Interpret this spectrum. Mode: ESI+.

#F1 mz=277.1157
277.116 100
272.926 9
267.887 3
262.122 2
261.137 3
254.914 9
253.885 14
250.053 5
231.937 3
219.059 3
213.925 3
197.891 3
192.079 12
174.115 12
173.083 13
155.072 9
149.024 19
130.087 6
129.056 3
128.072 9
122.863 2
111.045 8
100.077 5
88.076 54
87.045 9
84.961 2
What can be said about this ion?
Likely formula C12H18N2O4 ([M+Na]+, ion C12H18N2NaO4+). Likely class: Benzene and substituted derivatives. Another ion of the same compound would help confirm this. Estimated probability 0.91. tR 1.2 min.
Fragment ions: 87.045 = C4H7O2+ (C8H11N2NaO2 lost); 88.076 = C4H10NO+ (C8H8NNaO3 lost); 100.077 = C5H10NO+ (C7H8NNaO3 lost); 111.045 = C6H7O2+ (C6H11N2NaO2 lost); 128.072 = C6H10NO2+ (C6H8NNaO2 lost); 129.056 = C6H9O3+ (C6H9N2NaO lost); 130.087 = C6H12NO2+ (C6H6NNaO2 lost); 149.024 = C8H5O3+ (C4H13N2NaO lost); 277.116 = precursor

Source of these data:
Sample origin: Homo sapiens
Acquired on: Q Exactive
Preparation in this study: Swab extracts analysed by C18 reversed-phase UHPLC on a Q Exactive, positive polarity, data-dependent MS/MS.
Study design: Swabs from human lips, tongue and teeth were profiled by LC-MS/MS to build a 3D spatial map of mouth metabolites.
Material: mouth swab
Method: C18 RP-UHPLC, Q Exactive, positive mode
Project: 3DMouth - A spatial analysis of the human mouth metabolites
